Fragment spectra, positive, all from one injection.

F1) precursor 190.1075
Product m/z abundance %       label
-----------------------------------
    190.107         100 precursor
    172.097          20 C8H14NO3+ (H2O lost)
    162.103          13
    145.076          13
    144.102         100 C7H14NO2+ (CH2O2 lost)
    140.071          51 C7H10NO2+ (CH6O2 lost)
    130.086          21 C6H12NO2+ (C2H4O2 lost)
    126.092          12 C7H12NO+ (CH2O2 + H2O lost)
    116.107          11 C6H14NO+ (C2H2O3 lost)
    115.076          60 C6H11O2+ (C2H5NO2 lost)
    112.076          49 C6H10NO+ (C2H6O3 lost)
     98.060          23 C5H8NO+ (C3H8O3 lost)
     88.076          16  C4H10NO+
     83.049          26    C5H7O+
ID: The ion is C8H16NO4+. (p = 1.00). Retention 1.6 min.

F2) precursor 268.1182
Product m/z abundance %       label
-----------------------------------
    268.119         100 precursor
    250.144          11
    250.107          92 C13H16NO4+ (H2O lost)
    250.072           7
    232.097          16 C13H14NO3+ (2 H2O lost)
    223.109           5
    222.148           8
    222.112          10 C12H16NO3+ (CH2O2 lost)
    208.133          12
    206.117           5 C12H16NO2+ (CH2O3 lost)
    206.082           5 C11H12NO3+ (C2H6O2 lost)
    204.102          19 C12H14NO2+ (CH2O2 + H2O lost)
    178.086           5 C10H12NO2+ (C3H6O3 lost)
    176.107          12 C11H14NO+ (C2H4O4 lost)
ID: C13H18NO5+; most likely C13H17NO5 as [M+H]+. No structure assigned. (p = 0.91). Retention 2.0 min.

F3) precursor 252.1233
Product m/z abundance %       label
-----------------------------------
    252.124          52 precursor
    235.108           5
    234.151           4
    234.113         100 C13H16NO3+ (H2O lost)
    234.079          10
    216.102           6 C13H14NO2+ (2 H2O lost)
    206.117          10 C12H16NO2+ (CH2O2 lost)
    206.081          14 C11H12NO3+ (C2H6O lost)
    192.101           5 C11H14NO2+ (C2H4O2 lost)
    190.086           4
    188.107           6 C12H14NO+ (CH2O2 + H2O lost)
    178.086           9 C10H12NO2+ (C3H6O2 lost)
    162.091           6 C10H12NO+ (C3H6O3 lost)
    160.076           3
ID: C13H18NO4+; most likely C13H17NO4 as [M+H]+. No structure assigned. (p = 0.92). Retention 2.2 min.

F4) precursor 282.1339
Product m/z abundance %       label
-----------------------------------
    282.135         100 precursor
    265.119           6
    264.123          10 C14H18NO4+ (H2O lost)
    264.087          15
    246.132          14
    240.123           6 C12H18NO4+ (C2H2O lost)
    236.128          27 C13H18NO3+ (CH2O2 lost)
    224.092          13 C11H14NO4+ (C3H6O lost)
    218.081           5 C12H12NO3+ (C2H8O2 lost)
    194.118          11 C11H16NO2+ (C3H4O3 lost)
    178.086          14 C10H12NO2+
    170.081          13 C8H12NO3+
    151.076           8  C9H11O2+
    149.096           8  C10H13O+
ID: C14H20NO5+; most likely C14H19NO5 as [M+H]+. No structure assigned. (p = 0.94). Retention 1.9 min.

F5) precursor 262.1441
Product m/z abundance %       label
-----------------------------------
    262.144         100 precursor
    245.101           1
    244.134           3 C15H18NO2+ (H2O lost)
    244.098           1
    227.092           3
    216.139           1 C14H18NO+ (CH2O2 lost)
    216.102           2 C13H14NO2+ (C2H6O lost)
    209.081           2
    202.087           1 C12H12NO2+ (C3H8O lost)
    199.096           1
    181.086           2 C10H13O3+ (C5H7N lost)
    167.071           1 C9H11O3+ (C6H9N lost)
    163.076           1 C10H11O2+ (C5H9NO lost)
    130.065           1    C9H8N+
ID: The ion is C15H20NO3+. (p = 0.99). Retention 2.3 min.

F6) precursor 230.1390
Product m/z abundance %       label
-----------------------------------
    230.138         100 precursor
    213.075           3
    212.127           3
    212.093           4
    194.118          11 C11H16NO2+ (2 H2O lost)
    184.097           2 C9H14NO3+ (C2H6O lost)
    170.118          41 C9H16NO2+ (C2H4O2 lost)
    170.082           3 C8H12NO3+ (C3H8O lost)
    166.086           2 C9H12NO2+ (C2H8O2 lost)
    156.102           5 C8H14NO2+ (C3H6O2 lost)
    156.066           2 C7H10NO3+ (C4H10O lost)
    152.107          51 C9H14NO+ (C2H6O3 lost)
    152.072           2
    142.087           2
ID: C11H20NO4+; most likely C11H19NO4 as [M+H]+. No structure assigned. (p = 0.87). Retention 2.1 min.

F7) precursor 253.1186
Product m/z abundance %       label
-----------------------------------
    253.119         100 precursor
    236.091           7 C12H14NO4+ (NH3 lost)
    235.145           7
    235.108          33 C12H15N2O3+ (H2O lost)
    235.075           5
    221.093           4 C11H13N2O3+ (CH4O lost)
    218.081           4 C12H12NO3+ (H2O + NH3 lost)
    217.098          12 C12H13N2O2+ (2 H2O lost)
    208.097           3 C11H14NO3+ (CH3NO lost)
    207.114           8
    191.118           4 C11H15N2O+ (CH2O3 lost)
    190.086           3 C11H12NO2+ (CH5NO2 lost)
    189.104           3
    163.123           3 C10H15N2+ (C2H2O4 lost)
ID: C12H17N2O4+; most likely C12H16N2O4 as [M+H]+. No structure assigned. (p = 0.85). Retention 2.0 min.

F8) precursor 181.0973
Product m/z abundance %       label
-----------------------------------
    181.097         100 precursor
    164.070           3 C9H10NO2+ (NH3 lost)
    163.123           3
    163.087          21 C9H11N2O+ (H2O lost)
    163.050           2
    153.102          61 C8H13N2O+ (CO lost)
    139.087           2
    136.076           3 C8H10NO+ (CH3NO lost)
    135.092          11 C8H11N2+ (CH2O2 lost)
    135.081           2
    123.081           2
    122.060           2
    107.085           1
     93.070           1
ID: The ion is C9H13N2O2+. (p = 1.00). Retention 2.1 min.

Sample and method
Source given for the study: environmental samples
MS platform: Q Exactive
Extract: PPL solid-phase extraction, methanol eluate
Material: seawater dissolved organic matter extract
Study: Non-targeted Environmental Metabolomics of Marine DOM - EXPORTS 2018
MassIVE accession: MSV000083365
